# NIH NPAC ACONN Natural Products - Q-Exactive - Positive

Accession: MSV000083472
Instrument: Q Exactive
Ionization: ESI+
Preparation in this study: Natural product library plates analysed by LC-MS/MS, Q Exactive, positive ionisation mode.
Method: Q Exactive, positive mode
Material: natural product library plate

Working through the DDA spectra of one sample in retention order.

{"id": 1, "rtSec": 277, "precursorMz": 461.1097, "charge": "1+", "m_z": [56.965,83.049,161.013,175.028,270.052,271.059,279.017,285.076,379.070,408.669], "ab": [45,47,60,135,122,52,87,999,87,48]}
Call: Unknown.

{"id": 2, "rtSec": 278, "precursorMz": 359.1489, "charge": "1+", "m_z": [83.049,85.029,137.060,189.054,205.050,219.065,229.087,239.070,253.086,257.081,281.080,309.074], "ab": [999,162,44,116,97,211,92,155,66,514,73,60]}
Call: Composition C20H23O6+; not identified further. Class: Coumarins and derivatives.
Peak assignments: 281.080 C17H13O4+ loss of C3H10O2; 257.081 C15H13O4+; 253.086 C16H13O3+; 239.070 C15H11O3+; 229.087 C14H13O3+; 219.065 C12H11O4+; 205.050 C11H9O4+; 189.054 C11H9O3+; 137.060 C8H9O2+; 85.029 C4H5O2+; 83.049 C5H7O+

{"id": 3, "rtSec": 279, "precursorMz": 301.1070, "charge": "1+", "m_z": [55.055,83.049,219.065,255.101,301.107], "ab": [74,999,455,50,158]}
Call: Composition C17H17O5+; not identified further.
Peak assignments: 301.107 precursor; 255.101 C16H15O3+ loss of CH2O2; 219.065 C12H11O4+ loss of C5H6O; 83.049 C5H7O+; 55.055 C4H7+

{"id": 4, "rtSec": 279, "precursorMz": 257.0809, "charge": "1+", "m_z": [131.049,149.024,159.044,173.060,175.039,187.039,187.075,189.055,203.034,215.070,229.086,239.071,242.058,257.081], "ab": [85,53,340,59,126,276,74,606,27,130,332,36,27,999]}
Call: Composition C15H13O4+; not identified further. Co-elutes with 2, which gives this ion as a fragment: possibly formed in the source.
Peak assignments: 257.081 precursor; 239.071 C15H11O3+ loss of H2O; 229.086 C14H13O3+ loss of CO; 215.070 C13H11O3+ loss of C2H2O; 203.034 C11H7O4+ loss of C4H6; 189.055 C11H9O3+ loss of C4H4O; 187.075 C12H11O2+ loss of C3H2O2; 187.039 C11H7O3+ loss of C4H6O; 175.039 C10H7O3+ loss of C5H6O; 173.060 C11H9O2+ loss of C4H4O2; 159.044 C10H7O2+ loss of C5H6O2; 149.024 C8H5O3+; 131.049 C9H7O+

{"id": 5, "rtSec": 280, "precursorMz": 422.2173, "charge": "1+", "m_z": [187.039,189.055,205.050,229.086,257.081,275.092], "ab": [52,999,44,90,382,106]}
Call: Unassigned.

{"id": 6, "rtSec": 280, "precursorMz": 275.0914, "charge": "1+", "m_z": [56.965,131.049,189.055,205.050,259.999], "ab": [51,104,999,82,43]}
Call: Composition C15H15O5+; not identified further.
Peak assignments: 205.050 C11H9O4+ loss of C4H6O; 189.055 C11H9O3+ loss of C4H6O2; 131.049 C9H7O+

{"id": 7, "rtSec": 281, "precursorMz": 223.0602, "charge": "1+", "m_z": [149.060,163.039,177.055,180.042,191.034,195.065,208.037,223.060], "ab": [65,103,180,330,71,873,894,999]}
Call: Likely formula C11H10O5 ([M+H]+, ion C11H11O5+).
Peak assignments: 223.060 precursor; 208.037 C10H8O5+•; 195.065 C10H11O4+ loss of CO; 191.034 C10H7O4+ loss of CH4O; 180.042 C9H8O4+•; 177.055 C10H9O3+ loss of CH2O2; 163.039 C9H7O3+ loss of C2H4O2; 149.060 C9H9O2+ loss of C2H2O3

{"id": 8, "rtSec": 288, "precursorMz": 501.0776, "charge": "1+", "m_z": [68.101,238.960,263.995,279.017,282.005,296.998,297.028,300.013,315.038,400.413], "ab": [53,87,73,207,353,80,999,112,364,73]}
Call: Unassigned.

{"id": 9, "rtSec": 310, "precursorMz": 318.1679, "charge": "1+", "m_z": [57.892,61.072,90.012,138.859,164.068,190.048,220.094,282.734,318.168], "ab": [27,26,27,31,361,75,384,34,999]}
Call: Likely formula C16H25NO4 ([M+Na]+, ion C16H25NNaO4+).
Peak assignments: 318.168 precursor; 220.094 C10H15NNaO3+ loss of C6H10O; 190.048 C8H9NNaO3+; 164.068 C7H11NNaO2+

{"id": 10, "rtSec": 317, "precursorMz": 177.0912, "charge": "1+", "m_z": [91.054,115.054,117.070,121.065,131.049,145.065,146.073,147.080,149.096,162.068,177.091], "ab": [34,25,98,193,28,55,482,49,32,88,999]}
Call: Composition C11H13O2+; not identified further.
Peak assignments: 177.091 precursor; 162.068 C10H10O2+•; 149.096 C10H13O+ loss of CO; 147.080 C10H11O+ loss of CH2O; 146.073 C10H10O+•; 145.065 C10H9O+ loss of CH4O; 131.049 C9H7O+ loss of C2H6O; 121.065 C8H9O+ loss of C3H4O; 117.070 C9H9+ loss of C2H4O2; 115.054 C9H7+ loss of C2H6O2; 91.054 C7H7+ loss of C4H6O2

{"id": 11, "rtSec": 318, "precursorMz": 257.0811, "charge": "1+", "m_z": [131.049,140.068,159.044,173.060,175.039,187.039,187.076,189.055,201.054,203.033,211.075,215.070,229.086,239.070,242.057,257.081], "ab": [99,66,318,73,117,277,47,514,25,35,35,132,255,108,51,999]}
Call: Composition C15H13O4+; not identified further. Possibly formed in the source.
Peak assignments: 257.081 precursor; 239.070 C15H11O3+ loss of H2O; 229.086 C14H13O3+ loss of CO; 215.070 C13H11O3+ loss of C2H2O; 211.075 C14H11O2+ loss of CH2O2; 203.033 C11H7O4+ loss of C4H6; 201.054 C12H9O3+ loss of C3H4O; 189.055 C11H9O3+ loss of C4H4O; 187.076 C12H11O2+ loss of C3H2O2; 187.039 C11H7O3+ loss of C4H6O; 175.039 C10H7O3+ loss of C5H6O; 173.060 C11H9O2+ loss of C4H4O2; 159.044 C10H7O2+ loss of C5H6O2; 131.049 C9H7O+

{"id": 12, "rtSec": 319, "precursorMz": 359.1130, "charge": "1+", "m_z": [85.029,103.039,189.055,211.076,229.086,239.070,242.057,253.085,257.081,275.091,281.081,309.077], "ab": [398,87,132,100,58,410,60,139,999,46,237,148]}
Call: Composition C19H19O7+; not identified further.
Peak assignments: 309.077 C18H13O5+ loss of CH6O2; 281.081 C17H13O4+ loss of C2H6O3; 275.091 C15H15O5+ loss of C4H4O2; 257.081 C15H13O4+; 253.085 C16H13O3+; 239.070 C15H11O3+; 229.086 C14H13O3+; 211.076 C14H11O2+; 189.055 C11H9O3+; 103.039 C4H7O3+; 85.029 C4H5O2+

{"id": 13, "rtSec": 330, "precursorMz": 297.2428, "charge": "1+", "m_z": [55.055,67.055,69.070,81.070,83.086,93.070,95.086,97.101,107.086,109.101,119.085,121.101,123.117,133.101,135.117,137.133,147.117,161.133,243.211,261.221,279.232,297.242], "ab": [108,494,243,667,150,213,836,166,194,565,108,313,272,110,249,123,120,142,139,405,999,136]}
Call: Composition C18H33O3+; not identified further.
Peak assignments: 297.242 precursor; 279.232 C18H31O2+ loss of H2O; 261.221 C18H29O+ loss of 2 H2O; 243.211 C18H27+ loss of 3 H2O; 161.133 C12H17+; 147.117 C11H15+; 137.133 C10H17+; 135.117 C10H15+; 133.101 C10H13+; 123.117 C9H15+; 121.101 C9H13+; 119.085 C9H11+; 109.101 C8H13+; 107.086 C8H11+; 97.101 C7H13+; 95.086 C7H11+; 93.070 C7H9+; 83.086 C6H11+; 81.070 C6H9+; 69.070 C5H9+; 67.055 C5H7+; 55.055 C4H7+

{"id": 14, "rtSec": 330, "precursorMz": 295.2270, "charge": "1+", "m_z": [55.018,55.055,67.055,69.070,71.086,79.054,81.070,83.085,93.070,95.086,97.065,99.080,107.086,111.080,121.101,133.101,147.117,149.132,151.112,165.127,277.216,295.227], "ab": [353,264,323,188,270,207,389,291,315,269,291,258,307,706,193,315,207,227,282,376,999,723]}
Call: Composition C18H31O3+; not identified further.
Peak assignments: 295.227 precursor; 277.216 C18H29O2+ loss of H2O; 165.127 C11H17O+; 151.112 C10H15O+; 149.132 C11H17+; 147.117 C11H15+; 133.101 C10H13+; 121.101 C9H13+; 111.080 C7H11O+; 107.086 C8H11+; 99.080 C6H11O+; 97.065 C6H9O+; 95.086 C7H11+; 93.070 C7H9+; 83.085 C6H11+; 81.070 C6H9+; 79.054 C6H7+; 71.086 C5H11+; 69.070 C5H9+; 67.055 C5H7+; 55.055 C4H7+; 55.018 C3H3O+

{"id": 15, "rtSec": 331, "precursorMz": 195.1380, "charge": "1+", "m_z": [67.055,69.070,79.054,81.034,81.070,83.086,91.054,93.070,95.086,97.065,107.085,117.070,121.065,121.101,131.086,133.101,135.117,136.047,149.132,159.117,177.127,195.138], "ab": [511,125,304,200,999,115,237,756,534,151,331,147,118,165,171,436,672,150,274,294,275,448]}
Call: Composition C12H19O2+; not identified further.
Peak assignments: 195.138 precursor; 177.127 C12H17O+ loss of H2O; 159.117 C12H15+ loss of 2 H2O; 149.132 C11H17+ loss of CH2O2; 135.117 C10H15+ loss of C2H4O2; 133.101 C10H13+ loss of C2H6O2; 131.086 C10H11+ loss of C2H8O2; 121.101 C9H13+ loss of C3H6O2; 121.065 C8H9O+ loss of C4H10O; 117.070 C9H9+ loss of C3H10O2; 107.085 C8H11+ loss of C4H8O2; 97.065 C6H9O+ loss of C6H10O; 95.086 C7H11+; 93.070 C7H9+; 91.054 C7H7+; 83.086 C6H11+; 81.070 C6H9+; 81.034 C5H5O+; 79.054 C6H7+; 69.070 C5H9+; 67.055 C5H7+

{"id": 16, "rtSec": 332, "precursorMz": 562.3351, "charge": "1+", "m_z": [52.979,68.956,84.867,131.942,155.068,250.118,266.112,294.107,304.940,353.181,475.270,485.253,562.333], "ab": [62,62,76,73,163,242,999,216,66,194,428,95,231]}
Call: Not annotated.

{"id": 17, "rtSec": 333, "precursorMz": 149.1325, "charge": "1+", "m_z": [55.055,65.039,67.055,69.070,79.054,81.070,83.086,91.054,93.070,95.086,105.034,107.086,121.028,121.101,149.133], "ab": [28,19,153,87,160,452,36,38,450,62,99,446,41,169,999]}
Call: Composition C11H17+; not identified further. Co-elutes with 14, which gives this ion as a fragment: possibly formed in the source.
Peak assignments: 149.133 precursor; 121.101 C9H13+ loss of C2H4; 107.086 C8H11+ loss of C3H6; 95.086 C7H11+ loss of C4H6; 93.070 C7H9+ loss of C4H8; 91.054 C7H7+ loss of C4H10; 83.086 C6H11+ loss of C5H6; 81.070 C6H9+ loss of C5H8; 79.054 C6H7+ loss of C5H10; 69.070 C5H9+ loss of C6H8; 67.055 C5H7+ loss of C6H10; 65.039 C5H5+ loss of C6H12; 55.055 C4H7+ loss of C7H10

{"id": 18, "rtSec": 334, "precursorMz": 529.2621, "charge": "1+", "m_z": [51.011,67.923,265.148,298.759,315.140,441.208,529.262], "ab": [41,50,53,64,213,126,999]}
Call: Unassigned.

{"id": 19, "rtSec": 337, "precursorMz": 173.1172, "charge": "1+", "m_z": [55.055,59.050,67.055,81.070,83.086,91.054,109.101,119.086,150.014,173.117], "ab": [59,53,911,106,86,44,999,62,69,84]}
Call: Composition C9H17O3+; not identified further.
Peak assignments: 173.117 precursor; 119.086 C9H11+ loss of 3 H2O; 109.101 C8H13+ loss of CH2O2 + H2O; 91.054 C7H7+ loss of C2H10O3; 83.086 C6H11+ loss of C3H6O3; 81.070 C6H9+ loss of C3H8O3; 67.055 C5H7+; 59.050 C3H7O+; 55.055 C4H7+

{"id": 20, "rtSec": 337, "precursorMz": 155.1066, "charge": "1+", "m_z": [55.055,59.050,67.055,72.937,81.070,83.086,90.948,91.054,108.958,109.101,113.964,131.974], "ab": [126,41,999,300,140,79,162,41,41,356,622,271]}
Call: Likely formula C9H14O2 ([M+H]+, ion C9H15O2+).
Peak assignments: 109.101 C8H13+ loss of CH2O2; 91.054 C7H7+ loss of C2H8O2; 83.086 C6H11+ loss of C3H4O2; 81.070 C6H9+ loss of C3H6O2; 67.055 C5H7+ loss of C4H8O2; 59.050 C3H7O+ loss of C6H8O; 55.055 C4H7+

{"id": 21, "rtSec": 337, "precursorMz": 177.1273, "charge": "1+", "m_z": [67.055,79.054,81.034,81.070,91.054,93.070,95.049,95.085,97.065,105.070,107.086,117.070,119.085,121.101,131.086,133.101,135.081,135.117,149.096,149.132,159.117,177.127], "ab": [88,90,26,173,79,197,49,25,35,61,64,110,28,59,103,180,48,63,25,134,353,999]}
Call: Composition C12H17O+; not identified further.
Peak assignments: 177.127 precursor; 159.117 C12H15+ loss of H2O; 149.132 C11H17+ loss of CO; 149.096 C10H13O+ loss of C2H4; 135.117 C10H15+ loss of C2H2O; 135.081 C9H11O+ loss of C3H6; 133.101 C10H13+ loss of C2H4O; 131.086 C10H11+ loss of C2H6O; 121.101 C9H13+ loss of C3H4O; 119.085 C9H11+ loss of C3H6O; 117.070 C9H9+ loss of C3H8O; 107.086 C8H11+ loss of C4H6O; 105.070 C8H9+ loss of C4H8O; 97.065 C6H9O+ loss of C6H8; 95.085 C7H11+ loss of C5H6O; 95.049 C6H7O+ loss of C6H10; 93.070 C7H9+ loss of C5H8O; 91.054 C7H7+ loss of C5H10O; 81.070 C6H9+ loss of C6H8O; 81.034 C5H5O+ loss of C7H12; 79.054 C6H7+ loss of C6H10O; 67.055 C5H7+

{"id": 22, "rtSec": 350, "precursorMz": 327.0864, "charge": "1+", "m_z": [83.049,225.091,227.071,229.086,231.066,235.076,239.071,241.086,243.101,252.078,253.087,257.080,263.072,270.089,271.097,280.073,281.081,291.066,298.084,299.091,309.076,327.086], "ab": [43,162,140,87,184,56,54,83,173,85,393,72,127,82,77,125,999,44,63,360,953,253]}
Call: Composition C18H15O6+; not identified further.
Peak assignments: 327.086 precursor; 309.076 C18H13O5+ loss of H2O; 299.091 C17H15O5+ loss of CO; 281.081 C17H13O4+ loss of CH2O2; 280.073 C17H12O4+•; 271.097 C16H15O4+ loss of C2O2; 257.080 C15H13O4+ loss of C3H2O2; 253.087 C16H13O3+ loss of C2H2O3; 243.101 C15H15O3+ loss of C3O3; 241.086 C15H13O3+ loss of C3H2O3; 235.076 C16H11O2+ loss of C2H4O4; 231.066 C13H11O4+ loss of C5H4O2; 229.086 C14H13O3+ loss of C4H2O3; 227.071 C14H11O3+; 225.091 C15H13O2+; 83.049 C5H7O+

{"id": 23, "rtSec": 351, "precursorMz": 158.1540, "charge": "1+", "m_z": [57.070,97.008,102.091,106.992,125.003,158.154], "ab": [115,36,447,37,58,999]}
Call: Likely formula C9H19NO ([M+H]+, ion C9H20NO+).
Peak assignments: 158.154 precursor; 102.091 C5H12NO+ loss of C4H8; 57.070 C4H9+

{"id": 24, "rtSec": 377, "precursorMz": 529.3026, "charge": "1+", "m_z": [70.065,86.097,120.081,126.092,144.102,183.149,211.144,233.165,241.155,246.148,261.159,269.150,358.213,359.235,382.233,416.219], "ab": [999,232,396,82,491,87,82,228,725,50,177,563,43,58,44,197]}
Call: Likely formula C28H40N4O6 ([M+H]+, ion C28H41N4O6+).
Peak assignments: 416.219 C22H30N3O5+; 382.233 C19H32N3O5+; 358.213 C20H28N3O3+; 269.150 C13H21N2O4+; 261.159 C15H21N2O2+; 246.148 C15H20NO2+; 241.155 C12H21N2O3+; 233.165 C14H21N2O+; 211.144 C11H19N2O2+; 183.149 C10H19N2O+; 144.102 C7H14NO2+; 126.092 C7H12NO+; 120.081 C8H10N+; 86.097 C5H12N+; 70.065 C4H8N+

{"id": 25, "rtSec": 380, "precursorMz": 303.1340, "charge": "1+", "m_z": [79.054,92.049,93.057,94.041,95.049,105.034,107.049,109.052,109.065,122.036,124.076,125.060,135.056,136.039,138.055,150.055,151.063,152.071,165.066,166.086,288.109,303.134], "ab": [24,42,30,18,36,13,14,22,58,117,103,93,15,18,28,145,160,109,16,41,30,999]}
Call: Composition C16H19N2O4+; not identified further.
Peak assignments: 303.134 precursor; 166.086 C9H12NO2+; 165.066 C8H9N2O2+; 152.071 C8H10NO2+; 151.063 C8H9NO2+•; 150.055 C8H8NO2+; 138.055 C7H8NO2+; 136.039 C7H6NO2+; 135.056 C7H7N2O+; 125.060 C7H9O2+; 124.076 C7H10NO+; 122.036 C7H6O2+•; 109.065 C7H9O+; 109.052 C6H7NO+•; 107.049 C7H7O+; 105.034 C7H5O+; 95.049 C6H7O+; 94.041 C6H6O+•; 93.057 C6H7N+•; 92.049 C6H6N+; 79.054 C6H7+
